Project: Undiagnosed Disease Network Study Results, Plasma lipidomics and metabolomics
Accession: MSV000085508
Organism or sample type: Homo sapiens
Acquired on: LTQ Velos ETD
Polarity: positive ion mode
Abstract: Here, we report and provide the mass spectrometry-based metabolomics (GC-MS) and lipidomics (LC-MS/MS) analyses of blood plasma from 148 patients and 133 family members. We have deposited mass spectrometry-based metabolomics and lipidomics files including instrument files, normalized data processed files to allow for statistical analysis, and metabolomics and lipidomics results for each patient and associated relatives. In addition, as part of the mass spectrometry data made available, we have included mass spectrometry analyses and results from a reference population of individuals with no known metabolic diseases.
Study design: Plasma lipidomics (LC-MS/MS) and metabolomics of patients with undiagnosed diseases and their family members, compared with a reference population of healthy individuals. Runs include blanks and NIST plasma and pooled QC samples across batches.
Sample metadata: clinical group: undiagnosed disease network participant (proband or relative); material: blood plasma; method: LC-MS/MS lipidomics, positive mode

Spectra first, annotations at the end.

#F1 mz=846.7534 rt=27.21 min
547.543 900 C37H71O2+
548.551 30
549.478 877 C34H63NO4+•
573.576 569
575.506 999 C37H67O4+
576.230 26
577.517 31
601.542 689 C36H73O6+
603.533 48 C39H71O4+
811.747 109
829.759 846
830.467 22
#F2 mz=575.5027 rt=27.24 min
93.070 147 C7H9+
95.085 679 C7H11+
97.101 219 C7H13+
107.086 128 C8H11+
109.101 458 C8H13+
111.117 96 C8H15+
121.101 313 C9H13+
123.117 301 C9H15+
135.117 293 C10H15+
137.133 169 C10H17+
149.133 157 C11H17+
237.222 102 C16H29O+
263.237 190 C18H31O+
575.503 999 C37H67O4+ precursor
#F3 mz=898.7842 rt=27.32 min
93.070 47 C7H9+
95.085 185 C7H11+
97.101 40 C7H13+
107.086 39
109.101 94 C8H13+
121.101 97 C9H13+
123.117 76 C9H15+
135.117 67 C10H15+
149.133 69 C11H17+
175.148 42 C13H19+
263.237 155 C18H31O+
265.253 92 C18H33O+
599.504 545 C39H67O4+
601.519 999 C39H69O4+
#F4 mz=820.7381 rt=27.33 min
95.085 217 C7H11+
109.101 159 C8H13+
121.101 49 C9H13+
123.117 110 C9H15+
137.133 67 C10H17+
211.206 124 C14H27O+
239.237 97 C16H31O+
263.237 110 C18H31O+
313.274 50 C19H37O3+
521.457 107 C33H61O4+
523.473 999 C33H63O4+
547.473 956 C35H63O4+
549.488 124 C35H65O4+
575.504 793 C37H67O4+
#F5 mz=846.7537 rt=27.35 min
95.085 262 C7H11+
109.101 193 C8H13+
121.101 131 C9H13+
123.117 137 C9H15+
135.117 127 C10H15+
237.222 116 C16H29O+
239.238 99 C16H31O+
263.237 130 C18H31O+
547.473 386 C35H63O4+
549.488 999 C35H65O4+
551.505 195 C35H67O4+
573.488 935 C37H65O4+
575.504 604 C37H67O4+
601.520 353 C39H69O4+
#F6 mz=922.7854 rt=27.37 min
311.265 22
313.249 59
575.526 999 C34H71O6+
576.257 26
577.533 512 C41H69O+
601.529 114
603.551 226 C43H71O+
621.529 48
623.523 80 C38H71O6+
625.511 99
649.537 189
887.781 37
905.782 639 C59H103NO5+•
#F7 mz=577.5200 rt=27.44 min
93.070 88 C7H9+
95.085 645 C7H11+
97.101 263 C7H13+
109.101 460 C8H13+
111.117 131 C8H15+
121.101 250 C9H13+
123.117 241 C9H15+
135.117 242 C10H15+
137.133 118 C10H17+
149.133 125 C11H17+
239.238 158 C16H31O+
247.243 98 C18H31+
265.253 211 C18H33O+
577.519 999 C37H69O4+ precursor
#F8 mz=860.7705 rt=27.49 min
95.085 257 C7H11+
97.101 92 C7H13+
109.101 174 C8H13+
121.101 122 C9H13+
123.117 116 C9H15+
135.117 98 C10H15+
263.237 136 C18H31O+
265.253 94 C18H33O+
561.489 643 C36H65O4+
563.504 999 C36H67O4+
575.504 444 C37H67O4+
587.504 415 C38H67O4+
589.520 121 C38H69O4+
601.520 490 C39H69O4+
#F9 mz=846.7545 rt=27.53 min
95.085 238 C7H11+
109.101 158 C8H13+
121.101 133 C9H13+
123.117 107 C9H15+
163.148 116 C12H19+
239.238 204 C16H31O+
243.211 110 C18H27+
261.222 126 C18H29O+
313.274 355 C19H37O3+
549.489 145 C35H65O4+
551.504 903 C35H67O4+
573.488 999 C37H65O4+
575.505 125 C37H67O4+
577.520 138 C37H69O4+
#F10 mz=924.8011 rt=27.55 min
93.070 268 C7H9+
95.085 605 C7H11+
109.101 427 C8H13+
119.086 307 C9H11+
121.101 373 C9H13+
123.117 270 C9H15+
133.101 318 C10H13+
135.117 326 C10H15+
575.504 932 C37H67O4+
577.520 687 C37H69O4+
603.535 303 C39H71O4+
625.520 697 C41H69O4+
627.535 652 C41H71O4+
651.536 999 C43H71O4+
#F11 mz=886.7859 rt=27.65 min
95.085 209 C7H11+
97.101 68 C7H13+
109.101 167 C8H13+
121.101 111 C9H13+
123.117 107 C9H15+
135.117 88 C10H15+
149.133 73 C11H17+
263.237 154 C18H31O+
587.504 274 C38H67O4+
589.520 999 C38H69O4+
591.536 137 C38H71O4+
599.504 490 C39H67O4+
601.520 191 C39H69O4+
613.519 68 C40H69O4+
#F12 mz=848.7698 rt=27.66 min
95.085 153 C7H11+
109.101 118 C8H13+
121.101 72 C9H13+
123.117 69 C9H15+
135.117 81 C10H15+
237.223 109 C16H29O+
239.235 67
265.254 160 C18H33O+
549.489 999 C35H65O4+
575.504 576 C37H67O4+
577.519 482 C37H69O4+
603.536 217 C39H71O4+
673.016 56
700.213 59

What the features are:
F1 (846.7534): Composition C53H100NO6+; not identified further.
F2 (575.5027): Composition C37H67O4+; not identified further.
F3 (898.7842): [M+NH4]+ of TG 54:5, C57H100O6 (rule-based lipid annotation).
F4 (820.7381): Lipid: TG 48:2 (C51H94O6, [M+NH4]+).
F5 (846.7537): Lipid: TG 50:3 (C53H96O6, [M+NH4]+).
F6 (922.7854): Composition C59H104NO6+; not identified further. Likely class: Glycerolipids.
F7 (577.5200): Composition C37H69O4+; not identified further.
F8 (860.7705): Lipid: TG 51:3 (C54H98O6, [M+NH4]+).
F9 (846.7545): [M+NH4]+ of TG 50:3, C53H96O6 (rule-based lipid annotation).
F10 (924.8011): Level 3: TG 56:6 | C59H102O6 | [M+NH4]+.
F11 (886.7859): triacylglycerol; TG 53:4; C56H100O6; [M+NH4]+. Only the total of carbons and double bonds is known.
F12 (848.7698): Lipid: TG 50:2 (C53H98O6, [M+NH4]+).
